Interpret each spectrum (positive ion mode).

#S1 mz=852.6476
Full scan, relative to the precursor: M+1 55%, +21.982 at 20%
67.055; 18 (C5H7+) / 69.071; 7 (C5H9+) / 71.086; 12 (C5H11+) / 79.055; 15 (C6H7+)
81.070; 18 (C6H9+) / 83.086; 5 (C6H11+) / 85.102; 5 (C6H13+) / 91.055; 27 (C7H7+)
93.070; 10 (C7H9+) / 95.086; 19 (C7H11+) / 105.070; 10 (C8H9+) / 107.086; 3
109.101; 5 (C8H13+) / 117.070; 4 / 119.086; 8 (C9H11+) / 131.086; 5 (C10H11+)
133.101; 5 (C10H13+) / 184.073; 5 (C5H15NO4P+) / 203.180; 5 (C15H23+) / 269.226; 3
394.403; 3 / 425.397; 33 / 711.628; 100 (C47H83O4+)
Annotation?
Composition C49H91NO8P+; not identified further. Likely class: Glycerophospholipids. Confidence 0.97. Retention 14.2 min. Collision energy 40.

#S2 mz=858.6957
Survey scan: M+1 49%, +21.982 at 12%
60.082; 7 (C3H10N+) / 71.074; 5 / 86.097; 31 (C5H12N+) / 98.984; 4 (H4O4P+)
125.000; 20 (C2H6O4P+) / 184.073; 100 (C5H15NO4P+)
Annotation?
Level 3: PC 41:1 | C49H96NO8P | [M+H]+. Retention 14.4 min. Collision energy 40.

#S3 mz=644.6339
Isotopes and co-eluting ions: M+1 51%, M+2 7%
55.055; 10 (C4H7+) / 56.050; 6 (C3H6N+) / 63.996; 5 / 67.055; 8 (C5H7+)
69.071; 6 (C5H9+) / 79.055; 10 (C6H7+) / 81.070; 12 (C6H9+) / 82.065; 24 (C5H8N+)
83.866; 4 / 85.102; 4 (C6H13+) / 88.058; 4 / 88.113; 31 (C5H14N+)
89.060; 11 / 93.070; 5 (C7H9+) / 95.086; 8 (C7H11+) / 96.081; 5 (C6H10N+)
97.052; 5 / 102.128; 8 (C6H16N+) / 117.138; 4 / 130.093; 4
133.086; 5 / 157.054; 4 / 250.253; 8 (C17H32N+) / 262.252; 100 (C18H32N+)
264.268; 64 (C18H34N+) / 280.263; 9 (C18H34NO+) / 282.280; 7 (C18H36NO+) / 433.019; 5
564.368; 5 / 644.629; 15 (C43H82NO2+ precursor)
Identity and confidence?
Fragments are those of a ceramide. Mass fits Cer 43:2;O2, C43H83NO3, as [M+H-H2O]+. Retention 14.4 min. Collision energy 40.

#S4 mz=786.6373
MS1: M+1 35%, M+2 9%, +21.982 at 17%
55.055; 8 (C4H7+) / 57.034; 3 / 57.071; 7 (C4H9+) / 60.082; 7 (C3H10N+)
67.055; 8 (C5H7+) / 69.071; 13 (C5H9+) / 71.074; 4 / 71.086; 6 (C5H11+)
79.055; 3 / 81.070; 10 (C6H9+) / 83.086; 8 (C6H11+) / 86.097; 26 (C5H12N+)
88.113; 7 (C5H14N+) / 93.070; 4 / 95.086; 9 (C7H11+) / 97.101; 4 (C7H13+)
98.985; 4 / 102.128; 6 (C6H16N+) / 109.101; 4 (C8H13+) / 121.101; 3
123.117; 3 / 125.000; 21 (C2H6O4P+) / 184.073; 100 (C5H15NO4P+) / 339.289; 11 (C21H39O3+)
367.319; 26 / 392.292; 4 (C20H43NO4P+) / 395.350; 13 / 420.324; 8 (C22H47NO4P+)
448.353; 5
Which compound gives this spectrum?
Composition C45H89NO7P+; not identified further. Confidence 0.95. Retention 14.5 min. Collision energy 40.

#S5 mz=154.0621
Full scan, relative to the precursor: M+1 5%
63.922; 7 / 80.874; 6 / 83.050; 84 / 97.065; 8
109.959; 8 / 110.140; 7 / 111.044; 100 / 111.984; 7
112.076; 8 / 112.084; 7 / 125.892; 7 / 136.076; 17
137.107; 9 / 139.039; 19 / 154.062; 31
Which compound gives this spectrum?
Not annotated. Retention 14.5 min. Collision energy 40.

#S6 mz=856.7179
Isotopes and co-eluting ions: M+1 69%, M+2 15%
60.082; 41 (C3H10N+) / 76.008; 5 / 81.070; 9 (C6H9+) / 86.097; 27 (C5H12N+)
88.113; 15 (C5H14N+) / 102.128; 9 (C6H16N+) / 125.000; 20 (C2H6O4P+) / 184.073; 100 (C5H15NO4P+)
197.082; 7 (C10H13O4+) / 231.824; 6 / 356.140; 5 / 663.363; 7
673.511; 10 / 704.179; 6
What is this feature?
Lipid: PC O-42:2 (C50H98NO7P, [M+H]+). Retention 14.5 min. Collision energy 40.

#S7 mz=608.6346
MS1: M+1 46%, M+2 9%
55.055; 7 (C4H7+) / 57.071; 8 (C4H9+) / 69.071; 10 (C5H9+) / 83.086; 6 (C6H11+)
88.076; 3 / 88.112; 4 / 97.102; 4 (C7H13+) / 268.299; 100 (C18H38N+)
286.310; 10 (C18H40NO+) / 340.356; 23 (C22H46NO+) / 590.623; 26 (C40H80NO+) / 608.633; 14 (C40H82NO2+ precursor)
Annotation?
C40H82NO2+; most likely C40H81NO2 as [M+H]+. No structure assigned. Confidence 0.85. Retention 14.6 min. Collision energy 40.
Chance of each structure for C40H81NO2 [M+H]+: N-[(2S,3R)-3-hydroxyoctadecan-2-yl]docosanamide, CCCCCCCCCCCCCCCCCCCCCC(=O)NC(C)C(O)CCCCCCCCCCCCCCC, p=0.30; other, p=0.70

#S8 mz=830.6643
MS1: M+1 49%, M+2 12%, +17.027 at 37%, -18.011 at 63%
60.082; 4 (C3H10N+) / 67.055; 17 (C5H7+) / 69.071; 15 (C5H9+) / 71.086; 10 (C5H11+)
79.055; 7 (C6H7+) / 81.070; 21 (C6H9+) / 83.086; 10 (C6H11+) / 85.102; 5 (C6H13+)
86.097; 19 (C5H12N+) / 93.070; 9 (C7H9+) / 95.086; 19 (C7H11+) / 97.102; 6 (C7H13+)
107.086; 4 (C8H11+) / 109.101; 11 (C8H13+) / 121.101; 6 (C9H13+) / 123.117; 4
125.000; 15 (C2H6O4P+) / 135.117; 4 / 184.073; 63 (C5H15NO4P+) / 185.076; 4
308.294; 5 / 689.643; 100 (C45H85O4+)
Best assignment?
Composition C47H93NO8P+; not identified further. Likely class: Glycerophospholipids. Confidence 0.99. Retention 14.6 min. Collision energy 40.

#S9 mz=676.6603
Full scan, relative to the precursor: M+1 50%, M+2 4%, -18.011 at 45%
55.055; 7 (C4H7+) / 57.071; 9 (C4H9+) / 60.045; 18 (C2H6NO+) / 60.082; 7
67.055; 5 (C5H7+) / 79.055; 7 (C6H7+) / 81.070; 15 (C6H9+) / 82.066; 21 (C5H8N+)
88.113; 83 (C5H14N+) / 102.128; 12 (C6H16N+) / 109.101; 6 (C8H13+) / 112.015; 6
123.117; 8 (C9H15+) / 198.085; 5 / 252.268; 11 (C17H34N+) / 262.253; 20 (C18H32N+)
264.268; 100 (C18H34N+) / 280.262; 11 / 282.279; 9 (C18H36NO+) / 292.299; 13
364.012; 5 / 375.060; 6 / 512.162; 6 / 658.645; 14
Identity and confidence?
Lipid: Cer 18:1;O2/26:1 (C44H85NO3, [M+H]+). Retention 14.6 min. Collision energy 40.

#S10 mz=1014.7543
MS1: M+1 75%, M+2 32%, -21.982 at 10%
79.055; 42 (C6H7+) / 81.070; 26 (C6H9+) / 88.113; 10 / 91.055; 100 (C7H7+)
93.070; 37 (C7H9+) / 95.086; 28 (C7H11+) / 105.070; 50 (C8H9+) / 107.086; 20 (C8H11+)
115.054; 13 (C9H7+) / 117.070; 39 (C9H9+) / 119.086; 31 (C9H11+) / 121.101; 12 (C9H13+)
128.062; 9 / 129.070; 29 (C10H9+) / 131.086; 43 (C10H11+) / 133.101; 14 (C10H13+)
143.085; 19 (C11H11+) / 145.101; 19 (C11H13+) / 150.141; 8 / 159.116; 13
161.132; 9 (C12H17+) / 163.191; 8 / 169.100; 9 / 171.116; 12
173.133; 8 (C13H17+) / 184.074; 8 / 185.132; 10 / 201.163; 11 (C15H21+)
282.279; 16 (C18H36NO+) / 310.311; 23 (C20H40NO+) / 385.272; 21 / 408.754; 8
576.501; 10 (C36H66NO4+) / 590.416; 9 / 669.483; 41 / 695.498; 24
What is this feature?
Composition C67H100NO6+; not identified further. Likely class: Glycerolipids. Confidence 0.92. Retention 14.8 min. Collision energy 40.

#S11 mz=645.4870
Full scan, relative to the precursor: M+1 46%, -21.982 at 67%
67.055; 7 (C5H7+) / 69.071; 4 / 79.055; 5 (C6H7+) / 81.070; 15 (C6H9+)
91.055; 4 (C7H7+) / 93.070; 8 (C7H9+) / 95.086; 15 (C7H11+) / 105.070; 6 (C8H9+)
107.086; 9 (C8H11+) / 109.101; 10 (C8H13+) / 119.086; 7 (C9H11+) / 121.101; 7 (C9H13+)
123.080; 3 / 123.117; 6 (C9H15+) / 133.101; 5 (C10H13+) / 135.117; 6 (C10H15+)
147.117; 4 (C11H15+) / 149.132; 6 (C11H17+) / 151.075; 8 (C9H11O2+) / 154.062; 11 (C8H10O3+•)
161.132; 4 / 163.148; 4 / 169.086; 6 (C9H13O3+) / 175.148; 4
177.163; 3 / 182.057; 6 / 197.080; 100 (C10H13O4+) / 237.111; 4
645.486; 10 (C41H66NaO4+ precursor)
What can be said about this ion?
Composition C41H66NaO4+; not identified further. This ion alone may not settle the call. Confidence 0.93. Retention 14.8 min. Collision energy 40.

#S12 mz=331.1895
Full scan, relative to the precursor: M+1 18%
67.055; 15 (C5H7+) / 79.055; 12 (C6H7+) / 81.070; 25 (C6H9+) / 91.055; 8 (C7H7+)
93.070; 10 (C7H9+) / 95.086; 30 (C7H11+) / 105.070; 12 (C8H9+) / 107.086; 13 (C8H11+)
109.102; 15 (C8H13+) / 119.085; 10 (C9H11+) / 121.101; 8 (C9H13+) / 147.117; 12 (C11H15+)
151.076; 11 (C9H11O2+) / 154.062; 11 (C8H10O3+•) / 181.085; 10 / 191.070; 9 (C11H11O3+)
197.081; 83 (C10H13O4+) / 205.085; 11 / 219.101; 15 (C13H15O3+) / 221.080; 9 (C12H13O4+)
223.096; 7 / 225.091; 10 / 231.101; 8 / 233.117; 10 (C14H17O3+)
235.096; 10 (C13H15O4+) / 237.112; 8 (C13H17O4+) / 243.101; 8 / 267.138; 10 (C18H19O2+)
271.169; 7 (C18H23O2+) / 275.127; 12 / 281.152; 8 / 285.183; 12
299.163; 39 (C19H23O3+) / 303.194; 13 / 313.179; 20 (C20H25O3+) / 331.189; 100 (C20H27O4+ precursor)
Best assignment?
Composition C20H27O4+; not identified further. Confidence 0.99. Retention 14.8 min. Collision energy 40.

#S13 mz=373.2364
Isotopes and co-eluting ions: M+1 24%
67.055; 10 (C5H7+) / 69.071; 5 (C5H9+) / 79.055; 5 (C6H7+) / 81.070; 27 (C6H9+)
91.055; 4 / 93.070; 5 (C7H9+) / 95.086; 16 (C7H11+) / 105.070; 5 (C8H9+)
107.086; 6 (C8H11+) / 109.102; 13 (C8H13+) / 119.086; 7 (C9H11+) / 121.101; 9 (C9H13+)
123.117; 12 (C9H15+) / 151.075; 9 (C9H11O2+) / 154.062; 11 (C8H10O3+•) / 163.148; 7
167.070; 8 (C9H11O3+) / 169.086; 8 (C9H13O3+) / 181.085; 9 (C10H13O3+) / 182.058; 6
189.091; 4 (C12H13O2+) / 191.070; 6 (C11H11O3+) / 195.102; 5 (C11H15O3+) / 197.081; 100 (C10H13O4+)
205.086; 5 (C12H13O3+) / 211.096; 5 (C11H15O4+) / 217.087; 5 (C13H13O3+) / 219.102; 5 (C13H15O3+)
231.101; 6 (C14H15O3+) / 237.111; 11 / 245.117; 5 (C15H17O3+) / 323.200; 8 (C22H27O2+)
327.231; 7 (C22H31O2+) / 341.211; 13 (C22H29O3+) / 355.226; 18 (C23H31O3+) / 373.237; 32 (C23H33O4+ precursor)
Best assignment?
Composition C23H33O4+; not identified further. Confidence 0.98. Retention 14.8 min. Collision energy 40.

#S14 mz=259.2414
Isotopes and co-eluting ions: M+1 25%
55.055; 9 (C4H7+) / 57.071; 3 (C4H9+) / 59.908; 1 / 67.055; 9 (C5H7+)
69.071; 18 (C5H9+) / 79.055; 5 (C6H7+) / 81.071; 28 (C6H9+) / 83.086; 6 (C6H11+)
91.055; 4 (C7H7+) / 93.070; 17 (C7H9+) / 95.086; 34 (C7H11+) / 97.101; 6 (C7H13+)
105.070; 12 (C8H9+) / 107.086; 23 (C8H11+) / 109.101; 24 (C8H13+) / 111.117; 4 (C8H15+)
119.086; 10 (C9H11+) / 121.101; 26 (C9H13+) / 123.117; 16 (C9H15+) / 133.101; 9 (C10H13+)
135.117; 16 (C10H15+) / 137.133; 7 (C10H17+) / 147.117; 11 (C11H15+) / 149.132; 23 (C11H17+)
151.148; 2 (C11H19+) / 161.132; 8 (C12H17+) / 163.148; 16 (C12H19+) / 175.148; 11 (C13H19+)
177.164; 24 (C13H21+) / 185.132; 1 / 189.163; 11 (C14H21+) / 191.070; 3
203.107; 2 / 203.180; 14 (C15H23+) / 217.194; 3 (C16H25+) / 259.242; 100 (C19H31+ precursor)
Which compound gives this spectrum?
Composition C19H31+; not identified further. Confidence 1.00. Retention 14.8 min. Collision energy 40.

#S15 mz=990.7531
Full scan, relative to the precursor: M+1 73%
69.071; 7 (C5H9+) / 79.055; 66 (C6H7+) / 81.070; 39 (C6H9+) / 91.055; 89 (C7H7+)
93.070; 47 (C7H9+) / 95.086; 27 (C7H11+) / 105.070; 44 (C8H9+) / 107.086; 21 (C8H11+)
109.101; 10 (C8H13+) / 115.055; 7 (C9H7+) / 117.070; 33 (C9H9+) / 119.086; 26 (C9H11+)
121.101; 18 (C9H13+) / 128.062; 8 / 129.070; 19 (C10H9+) / 131.086; 34 (C10H11+)
133.101; 18 (C10H13+) / 135.116; 9 (C10H15+) / 141.070; 9 (C11H9+) / 143.086; 12 (C11H11+)
145.101; 19 (C11H13+) / 147.117; 8 (C11H15+) / 157.101; 10 (C12H13+) / 159.116; 10 (C12H15+)
161.132; 9 (C12H17+) / 169.101; 7 (C13H13+) / 171.116; 11 / 173.133; 8 (C13H17+)
185.133; 6 (C14H17+) / 201.163; 7 (C15H21+) / 293.226; 6 (C22H29+) / 335.257; 8 (C21H35O3+)
645.487; 100 (C43H65O4+) / 647.506; 6 (C43H67O4+) / 669.485; 7 / 695.503; 14 (C47H67O4+)
Annotation?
Composition C65H100NO6+; not identified further. Likely class: Glycerolipids. Confidence 0.99. Retention 14.9 min. Collision energy 40.

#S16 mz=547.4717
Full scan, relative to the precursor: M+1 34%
53.039; 3 (C4H5+) / 55.055; 12 (C4H7+) / 57.071; 26 (C4H9+) / 59.061; 2
65.039; 2 / 67.055; 50 (C5H7+) / 69.071; 18 (C5H9+) / 71.086; 16 (C5H11+)
79.055; 14 (C6H7+) / 81.070; 53 (C6H9+) / 83.086; 8 (C6H11+) / 85.102; 9 (C6H13+)
88.112; 6 / 91.055; 7 (C7H7+) / 93.070; 13 (C7H9+) / 95.086; 44 (C7H11+)
97.102; 5 (C7H13+) / 105.070; 4 (C8H9+) / 107.086; 6 (C8H11+) / 109.101; 12 (C8H13+)
111.117; 3 (C8H15+) / 119.085; 3 (C9H11+) / 121.101; 4 (C9H13+) / 123.117; 6 (C9H15+)
133.100; 2 / 134.118; 3 / 135.117; 3 (C10H15+) / 137.132; 4 (C10H17+)
149.133; 2 / 175.148; 2 / 211.205; 7 / 245.226; 2
263.236; 6 / 295.033; 2 / 319.260; 2 / 547.471; 100 (C35H63O4+ precursor)
Which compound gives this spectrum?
C35H63O4+; most likely C35H64O5 as [M+H-H2O]+. No structure assigned. Likely class: Glycerolipids. Confidence 0.92. Retention 14.9 min. Collision energy 40.

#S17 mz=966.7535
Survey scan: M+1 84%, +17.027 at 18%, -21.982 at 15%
67.055; 74 (C5H7+) / 69.071; 13 (C5H9+) / 79.055; 70 (C6H7+) / 81.070; 69 (C6H9+)
83.086; 9 (C6H11+) / 88.112; 10 / 91.055; 100 (C7H7+) / 93.070; 45 (C7H9+)
95.086; 43 (C7H11+) / 105.070; 44 (C8H9+) / 107.085; 21 (C8H11+) / 109.101; 11 (C8H13+)
117.070; 32 (C9H9+) / 119.086; 35 (C9H11+) / 121.101; 16 (C9H13+) / 123.117; 9 (C9H15+)
128.062; 8 / 129.070; 21 (C10H9+) / 131.085; 30 (C10H11+) / 133.101; 22 (C10H13+)
135.116; 15 (C10H15+) / 141.070; 8 (C11H9+) / 143.085; 14 (C11H11+) / 145.101; 17 (C11H13+)
147.117; 13 (C11H15+) / 157.101; 9 (C12H13+) / 159.117; 13 (C12H15+) / 161.133; 8 (C12H17+)
171.117; 10 (C13H15+) / 201.164; 13 (C15H21+) / 337.273; 10 (C21H37O3+) / 619.470; 14
621.487; 71 (C41H65O4+) / 645.486; 11 (C43H65O4+) / 647.503; 24 (C43H67O4+) / 697.518; 12 (C47H69O4+)
Which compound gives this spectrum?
Composition C63H100NO6+; not identified further. Likely class: Glycerolipids. Confidence 1.00. Retention 14.9 min. Collision energy 40.

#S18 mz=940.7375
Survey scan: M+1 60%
67.055; 65 (C5H7+) / 69.071; 19 (C5H9+) / 79.055; 67 (C6H7+) / 81.070; 58 (C6H9+)
83.086; 16 (C6H11+) / 84.081; 13 / 91.055; 100 (C7H7+) / 93.070; 44 (C7H9+)
95.086; 44 (C7H11+) / 102.092; 13 / 105.070; 45 (C8H9+) / 107.086; 23 (C8H11+)
109.101; 12 (C8H13+) / 117.070; 36 (C9H9+) / 119.086; 34 (C9H11+) / 121.101; 20 (C9H13+)
123.117; 12 (C9H15+) / 129.070; 21 (C10H9+) / 131.085; 42 (C10H11+) / 133.101; 18 (C10H13+)
135.117; 14 (C10H15+) / 143.085; 15 (C11H11+) / 145.101; 17 (C11H13+) / 157.101; 12 (C12H13+)
159.116; 14 (C12H15+) / 169.101; 12 (C13H13+) / 171.117; 11 (C13H15+) / 173.133; 10 (C13H17+)
183.116; 10 / 201.163; 16 (C15H21+) / 283.262; 10 / 311.261; 26
494.881; 14 / 595.472; 64 (C39H63O4+) / 621.487; 50 (C41H65O4+) / 669.490; 17 (C45H65O4+)
Identity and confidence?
Composition C61H98NO6+; not identified further. Likely class: Glycerolipids. Confidence 1.00. Retention 15.0 min. Collision energy 40.

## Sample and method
Organism: Mus musculus
Acquired on: Thermo Q Exactive Plus Orbitrap
Sample metadata: material: heart; method: positive ion mode, reversed phase C18; genotype: Fgf21 floxed control (wild type); time: 3 days post-surgery; treatment: transverse aortic constriction; sample source: Heart
Dataset: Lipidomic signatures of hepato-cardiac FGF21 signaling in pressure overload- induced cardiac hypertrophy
